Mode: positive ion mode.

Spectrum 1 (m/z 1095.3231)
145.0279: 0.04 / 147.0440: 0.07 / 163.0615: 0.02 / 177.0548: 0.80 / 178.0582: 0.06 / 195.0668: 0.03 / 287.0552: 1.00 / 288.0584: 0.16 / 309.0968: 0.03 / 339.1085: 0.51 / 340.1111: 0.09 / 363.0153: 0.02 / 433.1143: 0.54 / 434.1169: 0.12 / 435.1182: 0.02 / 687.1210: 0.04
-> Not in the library, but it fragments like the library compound (CC1OC(OC2C(Oc3c(-c4ccc(O)cc4)oc4cc(OC5OC(CO)C(O)C(OC6OC(CO)C(O)C(O)C6O)C5OC(=O)C=Cc5ccc(O)cc5)cc(O)c4c3=O)OC(CO)C(O)C2O)C(O)C(O)C1O) offset by +30.0106 = +CH2O. Formula C49H58O28, [M+H]+. The formula is firmer than the structure. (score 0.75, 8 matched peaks). Observed at 3.9 min.
Assigned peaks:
- 147.0440 C9H7O2+
- 177.0548 C10H9O3+
- 287.0552 C15H11O6+
- 309.0968 C15H17O7+
- 339.1085 C16H19O8+

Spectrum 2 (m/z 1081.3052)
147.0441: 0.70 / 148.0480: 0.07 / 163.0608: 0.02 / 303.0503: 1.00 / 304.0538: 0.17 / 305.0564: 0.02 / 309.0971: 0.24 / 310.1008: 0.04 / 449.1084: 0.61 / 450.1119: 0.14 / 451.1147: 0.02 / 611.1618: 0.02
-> Level 3: related to the [M+H]+ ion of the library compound, CC1OC(OC2C(Oc3c(-c4ccc(O)cc4)oc4cc(OC5OC(CO)C(O)C(OC6OC(CO)C(O)C(O)C6O)C5OC(=O)C=Cc5ccc(O)cc5)cc(O)c4c3=O)OC(CO)C(O)C2O)C(O)C(O)C1O, with +O (+15.9949 Da). So [M+H]+ of C48H56O28. Treat the relationship as a lead only. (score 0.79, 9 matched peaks). Observed at 3.8 min.
Assigned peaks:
- 147.0441 C9H7O2+
- 303.0503 C15H11O7+
- 309.0971 C15H17O7+
- 449.1084 C21H21O11+

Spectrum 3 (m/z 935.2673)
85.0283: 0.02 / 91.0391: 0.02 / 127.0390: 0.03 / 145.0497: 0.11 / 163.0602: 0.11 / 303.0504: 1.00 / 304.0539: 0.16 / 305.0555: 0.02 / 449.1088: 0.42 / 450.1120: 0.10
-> Composition C39H51O26+; not identified further. Class: Flavonoids. Observed at 3.2 min.
Assigned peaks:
- 145.0497 C6H9O4+
- 163.0602 C6H11O5+
- 303.0504 C15H11O7+
- 449.1088 C21H21O11+

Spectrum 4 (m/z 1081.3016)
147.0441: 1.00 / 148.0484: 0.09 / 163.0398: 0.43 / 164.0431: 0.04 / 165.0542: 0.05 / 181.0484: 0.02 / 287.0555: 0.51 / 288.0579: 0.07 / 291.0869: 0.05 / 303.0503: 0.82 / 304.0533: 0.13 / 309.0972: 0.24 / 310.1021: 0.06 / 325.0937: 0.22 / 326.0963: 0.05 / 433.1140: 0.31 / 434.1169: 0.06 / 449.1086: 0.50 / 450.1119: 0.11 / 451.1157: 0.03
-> Composition C48H57O28+; not identified further. Class: Flavonoids. Observed at 3.7 min.
Assigned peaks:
- 147.0441 C9H7O2+
- 163.0398 C9H7O3+
- 165.0542 C9H9O3+
- 287.0555 C15H11O6+
- 291.0869 C15H15O6+
- 303.0503 C15H11O7+
- 309.0972 C15H17O7+
- 433.1140 C21H21O10+
- 449.1086 C21H21O11+

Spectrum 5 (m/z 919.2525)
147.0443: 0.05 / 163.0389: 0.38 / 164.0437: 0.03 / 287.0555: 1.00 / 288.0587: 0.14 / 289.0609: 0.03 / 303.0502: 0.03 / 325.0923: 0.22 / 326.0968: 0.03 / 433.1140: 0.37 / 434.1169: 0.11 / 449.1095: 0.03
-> Composition C42H47O23+; not identified further. Class: Flavonoids. Observed at 3.9 min.
Assigned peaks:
- 147.0443 C9H7O2+
- 163.0389 C9H7O3+
- 287.0555 C15H11O6+
- 325.0923 C15H17O8+
- 433.1140 C21H21O10+

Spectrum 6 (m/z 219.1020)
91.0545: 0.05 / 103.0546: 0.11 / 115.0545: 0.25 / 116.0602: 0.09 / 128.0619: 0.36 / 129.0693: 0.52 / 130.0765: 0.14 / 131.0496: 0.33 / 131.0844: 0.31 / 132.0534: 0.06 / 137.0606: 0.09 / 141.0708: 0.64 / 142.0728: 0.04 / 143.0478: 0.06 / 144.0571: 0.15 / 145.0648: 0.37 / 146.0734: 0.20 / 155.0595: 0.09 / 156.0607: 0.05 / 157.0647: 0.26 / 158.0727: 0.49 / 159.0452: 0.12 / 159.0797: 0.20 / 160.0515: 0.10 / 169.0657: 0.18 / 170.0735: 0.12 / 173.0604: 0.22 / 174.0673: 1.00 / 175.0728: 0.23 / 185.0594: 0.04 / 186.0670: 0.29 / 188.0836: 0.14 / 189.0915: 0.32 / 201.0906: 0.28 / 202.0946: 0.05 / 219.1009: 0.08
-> Composition C13H15O3+; not identified further. Observed at 3.8 min.
Assigned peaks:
- 91.0545 C7H7+
- 103.0546 C8H7+
- 115.0545 C9H7+
- 128.0619 C10H8+•
- 129.0693 C10H9+
- 131.0496 C9H7O+
- 137.0606 C8H9O2+
- 141.0708 C11H9+
- 144.0571 C10H8O+•
- 145.0648 C10H9O+
- 146.0734 C10H10O+•
- 157.0647 C11H9O+
- 158.0727 C11H10O+•
- 159.0452 C10H7O2+
- 159.0797 C11H11O+
- 160.0515 C10H8O2+•
- 169.0657 C12H9O+
- 170.0735 C12H10O+•
- 173.0604 C11H9O2+
- 174.0673 C11H10O2+•
- 185.0594 C12H9O2+
- 186.0670 C12H10O2+•
- 188.0836 C12H12O2+•
- 189.0915 C12H13O2+
- 201.0906 C13H13O2+
- 219.1009 precursor

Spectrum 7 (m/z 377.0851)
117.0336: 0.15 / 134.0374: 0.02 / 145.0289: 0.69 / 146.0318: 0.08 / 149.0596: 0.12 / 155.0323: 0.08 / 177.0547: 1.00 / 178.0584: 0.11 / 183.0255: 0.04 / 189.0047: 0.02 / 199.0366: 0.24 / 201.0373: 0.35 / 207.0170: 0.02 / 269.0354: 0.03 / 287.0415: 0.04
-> Ion C16H18NaO9+, likely [M+Na]+ of C16H18O9; structure open. Class: Cinnamic acids and derivatives. Observed at 3.5 min.
Assigned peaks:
- 117.0336 C8H5O+
- 145.0289 C9H5O2+
- 149.0596 C9H9O2+
- 155.0323 C5H8NaO4+
- 177.0547 C10H9O3+
- 199.0366 C10H8NaO3+
- 201.0373 C6H10NaO6+

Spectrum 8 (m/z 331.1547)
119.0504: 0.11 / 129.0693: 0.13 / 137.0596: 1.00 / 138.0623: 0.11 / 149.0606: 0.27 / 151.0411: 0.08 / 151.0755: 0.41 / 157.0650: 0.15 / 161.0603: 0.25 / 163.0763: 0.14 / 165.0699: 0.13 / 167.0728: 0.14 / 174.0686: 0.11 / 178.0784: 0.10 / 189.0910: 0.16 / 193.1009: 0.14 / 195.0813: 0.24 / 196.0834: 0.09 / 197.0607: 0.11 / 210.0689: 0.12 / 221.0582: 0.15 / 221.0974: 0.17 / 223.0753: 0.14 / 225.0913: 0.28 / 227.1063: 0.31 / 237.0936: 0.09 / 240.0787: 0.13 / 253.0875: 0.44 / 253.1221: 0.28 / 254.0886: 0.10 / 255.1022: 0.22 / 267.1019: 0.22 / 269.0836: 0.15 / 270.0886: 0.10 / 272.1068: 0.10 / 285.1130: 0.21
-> Ion C19H23O5+, likely [M+H]+ of C19H22O5; structure open. Observed at 4.0 min.
Assigned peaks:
- 129.0693 C10H9+
- 137.0596 C8H9O2+
- 149.0606 C9H9O2+
- 151.0755 C9H11O2+
- 157.0650 C11H9O+
- 161.0603 C10H9O2+
- 163.0763 C10H11O2+
- 165.0699 C13H9+
- 174.0686 C11H10O2+•
- 178.0784 C14H10+•
- 189.0910 C12H13O2+
- 193.1009 C15H13+
- 195.0813 C14H11O+
- 197.0607 C13H9O2+
- 225.0913 C15H13O2+
- 227.1063 C15H15O2+
- 240.0787 C15H12O3+•
- 253.1221 C17H17O2+
- 255.1022 C16H15O3+
- 267.1019 C17H15O3+
- 285.1130 C17H17O4+

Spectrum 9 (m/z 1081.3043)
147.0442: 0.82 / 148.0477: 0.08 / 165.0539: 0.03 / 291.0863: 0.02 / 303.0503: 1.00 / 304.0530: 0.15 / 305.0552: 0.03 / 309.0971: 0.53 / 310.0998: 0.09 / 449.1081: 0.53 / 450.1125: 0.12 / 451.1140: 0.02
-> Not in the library, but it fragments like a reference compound (CC1OC(OC2C(Oc3c(-c4ccc(O)cc4)oc4cc(OC5OC(CO)C(O)C(OC6OC(CO)C(O)C(O)C6O)C5OC(=O)C=Cc5ccc(O)cc5)cc(O)c4c3=O)OC(CO)C(O)C2O)C(O)C(O)C1O) offset by +15.9949 = +O. That gives C48H56O28 ([M+H]+). Most simply an extra oxygen (hydroxylated or oxidized form), position undetermined. The link is tentative. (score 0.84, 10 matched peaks). Observed at 3.7 min.
Assigned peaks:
- 147.0442 C9H7O2+
- 165.0539 C9H9O3+
- 291.0863 C15H15O6+
- 303.0503 C15H11O7+
- 309.0971 C15H17O7+
- 449.1081 C21H21O11+

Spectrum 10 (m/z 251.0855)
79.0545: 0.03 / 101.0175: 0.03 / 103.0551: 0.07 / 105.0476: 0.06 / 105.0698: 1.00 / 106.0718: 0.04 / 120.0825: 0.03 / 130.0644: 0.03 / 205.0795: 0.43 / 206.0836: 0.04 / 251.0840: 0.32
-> Ion C12H15N2O2S+, likely [M+H]+ of C12H14N2O2S; structure open. Class: Carboxylic acids and derivatives. Observed at 3.1 min.
Assigned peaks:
- 103.0551 C8H7+
- 105.0476 C3H9N2S+
- 105.0698 C8H9+
- 205.0795 C11H13N2S+
- 251.0840 precursor
Ranked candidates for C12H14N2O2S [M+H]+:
- O=C(O)C1CSC(NCCc2ccccc2)=N1 (in silico) (0.18)
- something else (0.82)

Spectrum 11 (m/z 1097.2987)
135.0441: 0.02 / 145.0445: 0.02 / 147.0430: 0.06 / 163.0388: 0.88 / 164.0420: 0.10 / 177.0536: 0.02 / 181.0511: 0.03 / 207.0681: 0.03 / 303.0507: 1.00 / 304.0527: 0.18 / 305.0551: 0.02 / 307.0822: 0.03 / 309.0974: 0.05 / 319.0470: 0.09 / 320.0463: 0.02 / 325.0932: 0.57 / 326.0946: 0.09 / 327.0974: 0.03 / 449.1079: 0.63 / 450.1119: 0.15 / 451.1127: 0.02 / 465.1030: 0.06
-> Composition C48H57O29+; not identified further. Class: Flavonoids. Observed at 3.6 min.
Assigned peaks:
- 163.0388 C9H7O3+
- 303.0507 C15H11O7+
- 309.0974 C15H17O7+
- 325.0932 C15H17O8+
- 449.1079 C21H21O11+
- 465.1030 C21H21O12+

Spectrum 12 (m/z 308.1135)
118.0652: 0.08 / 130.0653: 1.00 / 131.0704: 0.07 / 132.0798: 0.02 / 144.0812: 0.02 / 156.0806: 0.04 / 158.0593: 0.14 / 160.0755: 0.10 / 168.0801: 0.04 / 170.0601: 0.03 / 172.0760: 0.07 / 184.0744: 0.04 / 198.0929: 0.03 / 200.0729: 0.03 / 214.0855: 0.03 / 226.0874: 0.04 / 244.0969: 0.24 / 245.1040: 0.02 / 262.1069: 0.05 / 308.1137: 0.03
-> Ion C15H18NO6+, likely [M+H]+ of C15H17NO6; structure open. Observed at 3.0 min.
Assigned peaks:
- 118.0652 C8H8N+
- 130.0653 C9H8N+
- 156.0806 C11H10N+
- 158.0593 C10H8NO+
- 160.0755 C10H10NO+
- 172.0760 C11H10NO+
- 226.0874 C14H12NO2+
- 244.0969 C14H14NO3+
- 262.1069 C14H16NO4+
- 308.1137 precursor

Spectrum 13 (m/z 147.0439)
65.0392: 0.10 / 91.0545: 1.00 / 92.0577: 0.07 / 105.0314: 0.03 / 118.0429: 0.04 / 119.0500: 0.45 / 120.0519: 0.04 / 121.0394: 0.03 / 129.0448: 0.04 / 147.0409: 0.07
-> Composition C9H7O2+; not identified further. Observed at 3.3 min.
Assigned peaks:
- 65.0392 C5H5+
- 91.0545 C7H7+
- 119.0500 C8H7O+

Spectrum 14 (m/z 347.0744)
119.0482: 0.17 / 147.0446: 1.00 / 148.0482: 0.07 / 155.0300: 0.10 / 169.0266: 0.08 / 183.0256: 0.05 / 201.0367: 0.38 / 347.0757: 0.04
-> Ion C15H16NaO8+, likely [M+Na]+ of C15H16O8; structure open. Observed at 3.3 min.
Assigned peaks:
- 147.0446 C9H7O2+
- 169.0266 C9H6NaO2+
- 201.0367 C6H10NaO6+
- 347.0757 precursor

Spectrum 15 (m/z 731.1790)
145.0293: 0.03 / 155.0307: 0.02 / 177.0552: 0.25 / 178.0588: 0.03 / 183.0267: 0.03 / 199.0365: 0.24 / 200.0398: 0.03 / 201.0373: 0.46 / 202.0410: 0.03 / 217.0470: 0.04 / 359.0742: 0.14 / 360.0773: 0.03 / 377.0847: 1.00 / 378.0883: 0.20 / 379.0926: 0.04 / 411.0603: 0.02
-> Composition C32H36NaO18+; not identified further. Class: Cinnamic acids and derivatives. Observed at 3.5 min.
Assigned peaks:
- 177.0552 C10H9O3+
- 199.0365 C10H8NaO3+
- 201.0373 C6H10NaO6+
- 359.0742 C16H16NaO8+
- 377.0847 C16H18NaO9+

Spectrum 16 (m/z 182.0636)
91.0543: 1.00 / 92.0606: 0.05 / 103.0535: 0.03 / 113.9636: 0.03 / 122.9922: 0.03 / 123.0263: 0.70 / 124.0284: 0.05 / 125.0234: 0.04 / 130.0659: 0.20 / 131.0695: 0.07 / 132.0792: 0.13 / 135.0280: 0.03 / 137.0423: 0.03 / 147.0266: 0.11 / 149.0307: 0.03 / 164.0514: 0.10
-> Ion C9H12NOS+, likely [M+H]+ of C9H11NOS; structure open. Observed at 3.9 min.
Assigned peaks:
- 91.0543 C7H7+
- 123.0263 C7H7S+
- 130.0659 C9H8N+
- 147.0266 C9H7S+

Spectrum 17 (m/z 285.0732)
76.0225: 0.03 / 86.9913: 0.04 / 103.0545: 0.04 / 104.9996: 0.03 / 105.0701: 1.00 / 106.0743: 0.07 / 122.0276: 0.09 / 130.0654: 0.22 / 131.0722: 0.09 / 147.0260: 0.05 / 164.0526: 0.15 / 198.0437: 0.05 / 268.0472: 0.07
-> Ion C12H17N2O2S2+, likely [M+H]+ of C12H16N2O2S2; structure open. Observed at 4.0 min.
Assigned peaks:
- 105.0701 C8H9+
- 122.0276 C3H8NO2S+
- 130.0654 C9H8N+
- 147.0260 C9H7S+
- 164.0526 C9H10NS+
- 268.0472 C12H14NO2S2+
Ranked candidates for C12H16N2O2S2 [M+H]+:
- NC(CSC(=S)NCCc1ccccc1)C(=O)O (0.29)
- something else (0.71)

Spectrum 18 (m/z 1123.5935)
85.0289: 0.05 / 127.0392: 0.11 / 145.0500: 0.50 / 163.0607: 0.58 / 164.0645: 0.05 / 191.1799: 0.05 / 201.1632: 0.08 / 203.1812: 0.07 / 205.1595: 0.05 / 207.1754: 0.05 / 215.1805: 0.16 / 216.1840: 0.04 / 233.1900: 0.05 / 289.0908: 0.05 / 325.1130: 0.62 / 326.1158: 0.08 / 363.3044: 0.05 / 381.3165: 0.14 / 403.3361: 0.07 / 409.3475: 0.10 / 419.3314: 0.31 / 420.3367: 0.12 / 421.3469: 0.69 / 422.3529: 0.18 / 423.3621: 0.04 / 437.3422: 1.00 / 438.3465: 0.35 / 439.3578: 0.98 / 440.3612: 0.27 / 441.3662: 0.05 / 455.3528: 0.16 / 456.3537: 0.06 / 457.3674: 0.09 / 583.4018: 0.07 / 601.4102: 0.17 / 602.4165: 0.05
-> Ion C54H91O24+, likely [M+H]+ of C54H90O24; structure open. Class: Prenol lipids. Observed at 4.5 min.
Assigned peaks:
- 85.0289 C4H5O2+
- 127.0392 C6H7O3+
- 145.0500 C6H9O4+
- 163.0607 C6H11O5+
- 191.1799 C14H23+
- 201.1632 C15H21+
- 205.1595 C14H21O+
- 207.1754 C14H23O+
- 215.1805 C16H23+
- 233.1900 C16H25O+
- 325.1130 C12H21O10+
- 363.3044 C27H39+
- 381.3165 C27H41O+
- 403.3361 C30H43+
- 409.3475 C29H45O+
- 419.3314 C30H43O+
- 421.3469 C30H45O+
- 423.3621 C30H47O+
- 437.3422 C30H45O2+
- 439.3578 C30H47O2+
- 455.3528 C30H47O3+
- 457.3674 C30H49O3+

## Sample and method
Source given for the study: food metagenome
Instrument: maXis
Sample metadata: food category: food_source_plant; method: C18 reverse phase UHPLC, ESI positive, Bruker maXis impact HD; setting: solid material, frozen; material: Watercress_raw; extract: ethanol-water (19:1)
Dataset: GFOP - Food - Beverage - Data set 1
Tags: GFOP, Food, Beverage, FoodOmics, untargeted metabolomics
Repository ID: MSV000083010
